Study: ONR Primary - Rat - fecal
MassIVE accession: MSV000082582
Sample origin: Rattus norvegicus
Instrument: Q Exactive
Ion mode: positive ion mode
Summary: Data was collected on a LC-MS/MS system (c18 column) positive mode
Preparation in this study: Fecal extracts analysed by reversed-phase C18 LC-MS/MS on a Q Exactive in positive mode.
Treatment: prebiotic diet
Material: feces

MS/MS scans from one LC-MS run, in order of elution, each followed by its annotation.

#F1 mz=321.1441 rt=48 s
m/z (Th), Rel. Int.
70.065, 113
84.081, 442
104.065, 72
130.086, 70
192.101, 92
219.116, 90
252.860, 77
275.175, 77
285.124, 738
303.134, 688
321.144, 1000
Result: C16H21N2O5+; most likely C16H20N2O5 as [M+H]+. No structure assigned.
Possible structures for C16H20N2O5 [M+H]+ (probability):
- Cc1ncc(CO)c(Cc2nc(C)c(O)c(CO)c2CO)c1O 33%
- CC1=C(O)C(=CO)C(CO)=CN1Cc1cnc(C)c(O)c1CO 13%
- Cc1ncc(CO)c(CO)c1Oc1c(C)ncc(CO)c1CO 8%
- Cc1ncc(Cc2nc(C)c(O)c(CO)c2CO)c(CO)c1O 4%
- Cc1ncc(COCc2c(CO)cnc(C)c2O)c(CO)c1O 3%
- something else 39%
Annotated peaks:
- 321.144: C16H21N2O5+ (precursor)
- 303.134: C16H19N2O4+
- 285.124: C16H17N2O3+
- 192.101: C11H14NO2+
- 130.086: C6H12NO2+
- 84.081: C5H10N+
- 70.065: C4H8N+

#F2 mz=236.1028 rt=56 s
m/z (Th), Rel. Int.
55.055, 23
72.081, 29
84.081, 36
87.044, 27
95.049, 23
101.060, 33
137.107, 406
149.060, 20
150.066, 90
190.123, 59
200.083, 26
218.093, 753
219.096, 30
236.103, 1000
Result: C11H14N3O3+; most likely C11H13N3O3 as [M+H]+. No structure assigned.
Possible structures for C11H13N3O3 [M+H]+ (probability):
- 4-[(2-oxo-1,3-dihydrobenzimidazol-5-yl)amino]butanoic acid, O=C(O)CCCNc1ccc2[nH]c(=O)[nH]c2c1 37%
- something else 63%
Annotated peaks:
- 236.103: C11H14N3O3+ (precursor)
- 218.093: C11H12N3O2+
- 150.066: C7H8N3O+
- 137.107: C8H13N2+
- 101.060: C5H9O2+
- 84.081: C5H10N+

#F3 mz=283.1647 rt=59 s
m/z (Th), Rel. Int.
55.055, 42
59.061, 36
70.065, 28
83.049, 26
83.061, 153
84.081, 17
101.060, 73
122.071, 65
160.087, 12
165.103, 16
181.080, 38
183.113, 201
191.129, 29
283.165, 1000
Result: The ion is C14H23N2O4+. Another ion of the same compound would help confirm this.
Annotated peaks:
- 283.165: C14H23N2O4+ (precursor)
- 191.129: C9H19O4+
- 183.113: C9H15N2O2+
- 165.103: C9H13N2O+
- 101.060: C5H9O2+
- 84.081: C5H10N+
- 83.061: C4H7N2+
- 83.049: C5H7O+
- 70.065: C4H8N+
- 59.061: C2H7N2+
- 55.055: C4H7+

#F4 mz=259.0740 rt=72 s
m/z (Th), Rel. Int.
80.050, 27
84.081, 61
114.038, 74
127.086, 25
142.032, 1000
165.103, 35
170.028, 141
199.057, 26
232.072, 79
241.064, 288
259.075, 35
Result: C10H15N2O4S+; most likely C10H14N2O4S as [M+H]+. No structure assigned. Likely class: Carboxylic acids and derivatives.
Annotated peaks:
- 259.075: C10H15N2O4S+ (precursor)
- 241.064: C10H13N2O3S+
- 170.028: C7H8NO2S+
- 142.032: C6H8NOS+
- 114.038: C5H8NS+
- 84.081: C5H10N+

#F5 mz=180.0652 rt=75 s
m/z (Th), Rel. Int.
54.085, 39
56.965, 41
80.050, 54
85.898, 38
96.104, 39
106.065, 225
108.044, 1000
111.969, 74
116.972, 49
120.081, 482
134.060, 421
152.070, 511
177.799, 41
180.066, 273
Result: The ion is C9H10NO3+.
Possible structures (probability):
- 2-[2-formyl-5-(hydroxymethyl)pyrrol-1-yl]propanoic acid, CC(C(=O)O)n1c(C=O)ccc1CO as [M+H-H2O]+ (in silico) 12%
- CC1C(=O)OCc2ccc(C=O)n21 as [M+H]+ 8%
- something else 80%
Annotated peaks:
- 180.066: C9H10NO3+ (precursor)
- 152.070: C8H10NO2+
- 134.060: C8H8NO+
- 108.044: C6H6NO+
- 106.065: C7H8N+
- 80.050: C5H6N+

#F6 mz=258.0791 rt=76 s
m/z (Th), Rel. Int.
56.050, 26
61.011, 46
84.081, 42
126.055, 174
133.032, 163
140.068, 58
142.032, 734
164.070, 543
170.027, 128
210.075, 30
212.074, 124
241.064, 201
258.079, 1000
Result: C11H16NO4S+ fits the precursor and fragments; [M+H]+ of C11H15NO4S. Structure not assigned.
Annotated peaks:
- 258.079: C11H16NO4S+ (precursor)
- 212.074: C10H14NO2S+
- 210.075: C10H12NO4+
- 170.027: C7H8NO2S+
- 164.070: C9H10NO2+
- 142.032: C6H8NOS+
- 133.032: C5H9O2S+
- 126.055: C6H8NO2+
- 84.081: C5H10N+
- 61.011: C2H5S+

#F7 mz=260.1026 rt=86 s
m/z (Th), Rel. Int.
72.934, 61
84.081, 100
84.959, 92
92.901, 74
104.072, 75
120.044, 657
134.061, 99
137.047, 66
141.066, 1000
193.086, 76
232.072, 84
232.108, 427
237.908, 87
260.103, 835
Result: Ion formula probably C13H14N3O3+. Another ion of the same compound would help confirm this.
Annotated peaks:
- 260.103: C13H14N3O3+ (precursor)
- 232.108: C12H14N3O2+
- 232.072: C11H10N3O3+
- 193.086: C11H13O3+
- 141.066: C6H9N2O2+
- 120.044: C7H6NO+
- 84.081: C5H10N+

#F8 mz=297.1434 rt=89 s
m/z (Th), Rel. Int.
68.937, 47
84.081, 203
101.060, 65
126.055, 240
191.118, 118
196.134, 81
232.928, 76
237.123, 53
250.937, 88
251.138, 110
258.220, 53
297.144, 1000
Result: C14H21N2O5+; most likely C14H20N2O5 as [M+H]+. No structure assigned. Likely class: Carboxylic acids and derivatives.
Possible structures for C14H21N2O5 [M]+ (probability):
- CC(=O)NC(CCCC[n+]1cc(O)cc(CO)c1)C(=O)O 13%
- something else 87%
Annotated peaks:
- 297.144: C14H21N2O5+ (precursor)
- 251.138: C13H19N2O3+
- 237.123: C12H17N2O3+
- 196.134: C11H18NO2+
- 191.118: C11H15N2O+
- 126.055: C6H8NO2+
- 101.060: C5H9O2+
- 84.081: C5H10N+

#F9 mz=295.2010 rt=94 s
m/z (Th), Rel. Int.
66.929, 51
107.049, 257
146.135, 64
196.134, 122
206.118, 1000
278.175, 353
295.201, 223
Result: C16H27N2O3+ fits the precursor and fragments; [M+H]+ of C16H26N2O3. Structure not assigned.
Annotated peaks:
- 295.201: C16H27N2O3+ (precursor)
- 278.175: C16H24NO3+
- 206.118: C12H16NO2+
- 196.134: C11H18NO2+
- 107.049: C7H7O+

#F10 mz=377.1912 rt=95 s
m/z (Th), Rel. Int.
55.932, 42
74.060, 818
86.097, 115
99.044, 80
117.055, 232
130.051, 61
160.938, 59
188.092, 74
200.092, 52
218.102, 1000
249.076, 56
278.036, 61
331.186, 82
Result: C16H29N2O8+; most likely C16H28N2O8 as [M+H]+. No structure assigned.
Annotated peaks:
- 331.186: C15H27N2O6+
- 249.076: C13H13O5+
- 218.102: C9H16NO5+
- 200.092: C9H14NO4+
- 188.092: C8H14NO4+
- 117.055: C5H9O3+
- 99.044: C5H7O2+
- 86.097: C5H12N+
- 74.060: C3H8NO+

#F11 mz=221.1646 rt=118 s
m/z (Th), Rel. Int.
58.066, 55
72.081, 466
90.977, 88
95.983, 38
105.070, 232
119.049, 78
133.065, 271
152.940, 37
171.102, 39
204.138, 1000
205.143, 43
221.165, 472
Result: C13H21N2O+; most likely C13H20N2O as [M+H]+. No structure assigned.
Possible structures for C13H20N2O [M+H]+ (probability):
- N-(4-aminobutyl)-3-phenylpropanamide, NCCCCNC(=O)CCc1ccccc1 (in silico) 17%
- CCN(CCN)CC1COc2ccccc21 5%
- something else 78%
Annotated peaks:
- 221.165: C13H21N2O+ (precursor)
- 204.138: C13H18NO+
- 133.065: C9H9O+
- 119.049: C8H7O+
- 105.070: C8H9+
- 72.081: C4H10N+
- 58.066: C3H8N+

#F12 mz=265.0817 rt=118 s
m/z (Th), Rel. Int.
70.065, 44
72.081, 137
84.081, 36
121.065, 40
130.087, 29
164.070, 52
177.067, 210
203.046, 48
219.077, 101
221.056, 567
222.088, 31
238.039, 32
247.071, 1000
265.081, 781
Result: Ion formula probably C12H13N2O5+.
Annotated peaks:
- 265.081: C12H13N2O5+ (precursor)
- 247.071: C12H11N2O4+
- 221.056: C10H9N2O4+
- 219.077: C11H11N2O3+
- 203.046: C10H7N2O3+
- 177.067: C9H9N2O2+
- 164.070: C9H10NO2+
- 70.065: C4H8N+

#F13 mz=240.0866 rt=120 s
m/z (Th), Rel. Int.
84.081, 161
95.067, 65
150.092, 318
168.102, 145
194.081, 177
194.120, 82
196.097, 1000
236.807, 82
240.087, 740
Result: Ion formula probably C11H14NO5+.
Possible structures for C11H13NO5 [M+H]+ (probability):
- 2-[(carboxymethyl)(methyl)amino]-5-methoxybenzoic acid, COc1ccc(N(C)CC(=O)O)c(C(=O)O)c1 14%
- CC(C)Cc1ncc(C(=O)CC(=O)C(=O)O)o1 4%
- something else 82%
Annotated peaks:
- 240.087: C11H14NO5+ (precursor)
- 196.097: C10H14NO3+
- 194.081: C10H12NO3+
- 168.102: C9H14NO2+
- 150.092: C9H12NO+
- 84.081: C5H10N+

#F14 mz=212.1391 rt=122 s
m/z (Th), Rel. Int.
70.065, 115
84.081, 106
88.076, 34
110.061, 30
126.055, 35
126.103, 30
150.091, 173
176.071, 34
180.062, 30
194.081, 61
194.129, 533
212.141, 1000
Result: Ion formula probably C10H18N3O2+.
Annotated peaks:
- 212.141: C10H18N3O2+ (precursor)
- 194.129: C10H16N3O+
- 150.091: C9H12NO+
- 126.103: C6H12N3+
- 126.055: C6H8NO2+
- 110.061: C6H8NO+
- 88.076: C4H10NO+
- 84.081: C5H10N+
- 70.065: C4H8N+

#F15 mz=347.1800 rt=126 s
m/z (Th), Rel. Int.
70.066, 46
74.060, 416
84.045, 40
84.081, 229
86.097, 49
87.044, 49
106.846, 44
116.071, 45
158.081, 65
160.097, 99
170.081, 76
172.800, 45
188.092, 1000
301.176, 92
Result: Formula C15H26N2O7 ([M+H]+), rings plus double bonds: 4. No structure assigned.
Annotated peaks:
- 301.176: C14H25N2O5+
- 188.092: C8H14NO4+
- 170.081: C8H12NO3+
- 160.097: C7H14NO3+
- 158.081: C7H12NO3+
- 116.071: C5H10NO2+
- 87.044: C4H7O2+
- 86.097: C5H12N+
- 84.081: C5H10N+
- 84.045: C4H6NO+
- 74.060: C3H8NO+
- 70.066: C4H8N+

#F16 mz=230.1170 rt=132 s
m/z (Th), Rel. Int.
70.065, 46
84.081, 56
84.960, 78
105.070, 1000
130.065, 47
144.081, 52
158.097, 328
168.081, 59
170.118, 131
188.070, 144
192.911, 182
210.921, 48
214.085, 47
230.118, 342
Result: The ion is C14H16NO2+.
Annotated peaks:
- 230.118: C14H16NO2+ (precursor)
- 214.085: C13H12NO2+
- 188.070: C11H10NO2+
- 168.081: C12H10N+
- 158.097: C11H12N+
- 144.081: C10H10N+
- 130.065: C9H8N+
- 105.070: C8H9+
- 84.081: C5H10N+
- 70.065: C4H8N+

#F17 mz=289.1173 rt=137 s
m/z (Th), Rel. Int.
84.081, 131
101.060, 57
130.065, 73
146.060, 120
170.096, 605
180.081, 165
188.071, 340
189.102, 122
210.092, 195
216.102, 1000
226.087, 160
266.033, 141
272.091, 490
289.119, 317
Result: The ion is C15H17N2O4+. Likely class: Harmala alkaloids.
Annotated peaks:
- 289.119: C15H17N2O4+ (precursor)
- 272.091: C15H14NO4+
- 226.087: C14H12NO2+
- 216.102: C13H14NO2+
- 210.092: C14H12NO+
- 189.102: C11H13N2O+
- 188.071: C11H10NO2+
- 180.081: C13H10N+
- 170.096: C12H12N+
- 146.060: C9H8NO+
- 130.065: C9H8N+
- 101.060: C5H9O2+
- 84.081: C5H10N+

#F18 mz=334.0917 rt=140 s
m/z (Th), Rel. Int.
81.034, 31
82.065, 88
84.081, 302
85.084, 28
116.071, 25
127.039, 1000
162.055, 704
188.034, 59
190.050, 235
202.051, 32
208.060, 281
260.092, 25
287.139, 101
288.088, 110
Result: Level 4: C16H15NO7 | [M+H]+.
Annotated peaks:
- 288.088: C15H14NO5+
- 208.060: C10H10NO4+
- 190.050: C10H8NO3+
- 188.034: C10H6NO3+
- 162.055: C9H8NO2+
- 127.039: C6H7O3+
- 84.081: C5H10N+
- 82.065: C5H8N+

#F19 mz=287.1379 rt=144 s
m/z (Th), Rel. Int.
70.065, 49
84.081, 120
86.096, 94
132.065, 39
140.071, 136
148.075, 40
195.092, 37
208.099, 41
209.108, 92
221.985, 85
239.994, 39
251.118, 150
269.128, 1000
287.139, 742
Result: Ion C16H19N2O3+; neutral C16H18N2O3, RDBE 9; structure open.
Annotated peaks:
- 287.139: C16H19N2O3+ (precursor)
- 269.128: C16H17N2O2+
- 251.118: C16H15N2O+
- 209.108: C14H13N2+
- 148.075: C9H10NO+
- 140.071: C7H10NO2+
- 86.096: C5H12N+
- 84.081: C5H10N+
- 70.065: C4H8N+

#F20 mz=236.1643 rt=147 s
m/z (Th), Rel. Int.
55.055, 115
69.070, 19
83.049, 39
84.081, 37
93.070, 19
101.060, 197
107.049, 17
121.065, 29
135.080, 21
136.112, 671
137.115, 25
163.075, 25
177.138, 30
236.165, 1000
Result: The ion is C14H22NO2+.
Annotated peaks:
- 236.165: C14H22NO2+ (precursor)
- 136.112: C9H14N+
- 121.065: C8H9O+
- 101.060: C5H9O2+
- 84.081: C5H10N+
- 83.049: C5H7O+
- 55.055: C4H7+

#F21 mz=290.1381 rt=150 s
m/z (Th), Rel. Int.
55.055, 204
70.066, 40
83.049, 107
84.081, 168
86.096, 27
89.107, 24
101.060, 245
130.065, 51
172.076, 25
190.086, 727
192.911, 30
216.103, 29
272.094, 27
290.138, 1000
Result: The ion is C16H20NO4+.
Annotated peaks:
- 290.138: C16H20NO4+ (precursor)
- 190.086: C11H12NO2+
- 130.065: C9H8N+
- 101.060: C5H9O2+
- 84.081: C5H10N+
- 83.049: C5H7O+
- 70.066: C4H8N+
- 55.055: C4H7+

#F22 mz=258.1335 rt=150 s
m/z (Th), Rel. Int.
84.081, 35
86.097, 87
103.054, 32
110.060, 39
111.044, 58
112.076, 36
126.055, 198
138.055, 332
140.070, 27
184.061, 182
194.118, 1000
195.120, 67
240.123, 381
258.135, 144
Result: Ion formula probably C12H20NO5+. Another ion of the same compound would help confirm this.
Annotated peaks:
- 258.135: C12H20NO5+ (precursor)
- 240.123: C12H18NO4+
- 194.118: C11H16NO2+
- 184.061: C8H10NO4+
- 138.055: C7H8NO2+
- 126.055: C6H8NO2+
- 111.044: C6H7O2+
- 86.097: C5H12N+

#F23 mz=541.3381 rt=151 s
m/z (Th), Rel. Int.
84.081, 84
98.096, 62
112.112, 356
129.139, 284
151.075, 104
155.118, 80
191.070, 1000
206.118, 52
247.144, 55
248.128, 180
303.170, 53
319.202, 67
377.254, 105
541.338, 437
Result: C30H45N4O5+; most likely C30H44N4O5 as [M+H]+. No structure assigned.
Annotated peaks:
- 541.338: C30H45N4O5+ (precursor)
- 377.254: C20H33N4O3+
- 319.202: C18H27N2O3+
- 303.170: C17H23N2O3+
- 248.128: C14H18NO3+
- 247.144: C14H19N2O2+
- 206.118: C12H16NO2+
- 191.070: C11H11O3+
- 155.118: C8H15N2O+
- 151.075: C9H11O2+
- 129.139: C7H17N2+
- 112.112: C7H14N+
- 98.096: C6H12N+
- 84.081: C5H10N+

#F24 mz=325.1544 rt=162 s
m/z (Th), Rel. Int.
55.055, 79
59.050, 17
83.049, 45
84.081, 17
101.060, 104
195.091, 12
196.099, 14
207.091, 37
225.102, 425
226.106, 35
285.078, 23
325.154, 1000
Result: Ion C19H21N2O3+; neutral C19H20N2O3, RDBE 11; structure open.
Annotated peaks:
- 325.154: C19H21N2O3+ (precursor)
- 225.102: C14H13N2O+
- 207.091: C14H11N2+
- 101.060: C5H9O2+
- 83.049: C5H7O+
- 59.050: C3H7O+
- 55.055: C4H7+

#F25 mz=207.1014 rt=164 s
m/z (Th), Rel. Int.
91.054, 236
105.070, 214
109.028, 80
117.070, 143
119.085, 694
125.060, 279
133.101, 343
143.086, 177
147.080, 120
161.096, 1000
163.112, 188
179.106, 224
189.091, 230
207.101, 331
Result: Level 3: related to the [M+H]+ ion of 2-Methyl-3-methoxy-4-phenylbutyric acid, COC(Cc1ccccc1)C(C)C(=O)O, with -H2 (-2.0157 Da). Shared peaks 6, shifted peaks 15. Formula C12H14O3, [M+H]+. The link is tentative.
Annotated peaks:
- 207.101: C12H15O3+ (precursor)
- 189.091: C12H13O2+
- 179.106: C11H15O2+
- 163.112: C11H15O+
- 161.096: C11H13O+
- 147.080: C10H11O+
- 143.086: C11H11+
- 133.101: C10H13+
- 119.085: C9H11+
- 117.070: C9H9+
- 105.070: C8H9+
- 91.054: C7H7+

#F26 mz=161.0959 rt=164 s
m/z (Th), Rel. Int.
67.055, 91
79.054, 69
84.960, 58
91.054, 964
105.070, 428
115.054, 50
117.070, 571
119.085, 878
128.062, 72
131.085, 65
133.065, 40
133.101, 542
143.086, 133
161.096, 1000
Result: The ion is C11H13O+.
Annotated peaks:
- 161.096: C11H13O+ (precursor)
- 143.086: C11H11+
- 133.101: C10H13+
- 133.065: C9H9O+
- 131.085: C10H11+
- 119.085: C9H11+
- 117.070: C9H9+
- 115.054: C9H7+
- 105.070: C8H9+
- 91.054: C7H7+
- 79.054: C6H7+
- 67.055: C5H7+

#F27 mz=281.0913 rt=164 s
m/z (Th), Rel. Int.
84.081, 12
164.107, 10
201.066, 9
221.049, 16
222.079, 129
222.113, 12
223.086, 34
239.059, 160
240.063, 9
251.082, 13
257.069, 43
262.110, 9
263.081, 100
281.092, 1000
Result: C16H13N2O3+; most likely C16H12N2O3 as [M+H]+. No structure assigned.
Annotated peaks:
- 281.092: C16H13N2O3+ (precursor)
- 263.081: C16H11N2O2+
- 251.082: C15H11N2O2+
- 239.059: C14H9NO3+•
- 223.086: C14H11N2O+
- 222.079: C14H10N2O+•
- 201.066: C11H9N2O2+

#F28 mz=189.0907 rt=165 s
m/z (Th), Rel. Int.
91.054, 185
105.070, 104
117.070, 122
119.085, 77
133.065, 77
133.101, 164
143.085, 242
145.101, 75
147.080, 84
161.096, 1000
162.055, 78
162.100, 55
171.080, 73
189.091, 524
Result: The ion is C12H13O2+.
Annotated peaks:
- 189.091: C12H13O2+ (precursor)
- 171.080: C12H11O+
- 161.096: C11H13O+
- 147.080: C10H11O+
- 145.101: C11H13+
- 143.085: C11H11+
- 133.101: C10H13+
- 133.065: C9H9O+
- 119.085: C9H11+
- 117.070: C9H9+
- 105.070: C8H9+
- 91.054: C7H7+

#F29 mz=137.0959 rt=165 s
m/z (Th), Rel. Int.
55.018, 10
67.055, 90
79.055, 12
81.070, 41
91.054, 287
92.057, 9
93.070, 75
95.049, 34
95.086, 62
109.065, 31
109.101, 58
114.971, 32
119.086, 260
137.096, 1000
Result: The ion is C9H13O+.
Annotated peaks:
- 137.096: C9H13O+ (precursor)
- 119.086: C9H11+
- 109.101: C8H13+
- 109.065: C7H9O+
- 95.086: C7H11+
- 95.049: C6H7O+
- 93.070: C7H9+
- 91.054: C7H7+
- 81.070: C6H9+
- 79.055: C6H7+
- 67.055: C5H7+

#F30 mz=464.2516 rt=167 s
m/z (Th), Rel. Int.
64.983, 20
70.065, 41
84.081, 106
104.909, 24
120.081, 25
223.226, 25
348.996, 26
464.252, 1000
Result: C25H35N3NaO4+; most likely C25H35N3O4 as [M+Na]+. No structure assigned. Another ion of the same compound would help confirm this.
Annotated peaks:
- 464.252: C25H35N3NaO4+ (precursor)
- 120.081: C8H10N+
- 84.081: C5H10N+
- 70.065: C4H8N+

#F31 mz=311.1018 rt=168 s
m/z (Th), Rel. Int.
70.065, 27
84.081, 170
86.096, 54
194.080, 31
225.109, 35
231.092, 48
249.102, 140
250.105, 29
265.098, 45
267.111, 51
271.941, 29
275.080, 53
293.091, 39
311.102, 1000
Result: Ion C17H15N2O4+; neutral C17H14N2O4, RDBE 12; structure open.
Annotated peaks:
- 311.102: C17H15N2O4+ (precursor)
- 293.091: C17H13N2O3+
- 275.080: C17H11N2O2+
- 267.111: C16H15N2O2+
- 265.098: C16H13N2O2+
- 249.102: C16H13N2O+
- 231.092: C16H11N2+
- 70.065: C4H8N+

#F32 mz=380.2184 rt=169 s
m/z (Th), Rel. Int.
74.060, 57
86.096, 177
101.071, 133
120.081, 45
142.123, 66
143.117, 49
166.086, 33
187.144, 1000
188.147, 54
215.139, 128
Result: C19H30N3O5+; most likely C19H29N3O5 as [M+H]+. No structure assigned. Likely class: Polypeptides.
Possible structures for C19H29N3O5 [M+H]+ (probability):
- Thr-Ile-Phe, CCC(C)C(NC(=O)C(N)C(C)O)C(=O)NC(Cc1ccccc1)C(=O)O 44%
- Thr-Leu-Phe, CC(C)CC(NC(=O)C(N)C(C)O)C(=O)NC(Cc1ccccc1)C(=O)O 7%
- something else 49%
Annotated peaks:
- 215.139: C10H19N2O3+
- 187.144: C9H19N2O2+
- 143.117: C7H15N2O+
- 142.123: C8H16NO+
- 120.081: C8H10N+
- 101.071: C4H9N2O+
- 86.096: C5H12N+
- 74.060: C3H8NO+

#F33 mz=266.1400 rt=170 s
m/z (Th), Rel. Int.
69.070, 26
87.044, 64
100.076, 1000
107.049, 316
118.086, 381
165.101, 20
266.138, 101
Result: The ion is C14H20NO4+.
Annotated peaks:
- 266.138: C14H20NO4+ (precursor)
- 118.086: C5H12NO2+
- 107.049: C7H7O+
- 100.076: C5H10NO+
- 87.044: C4H7O2+
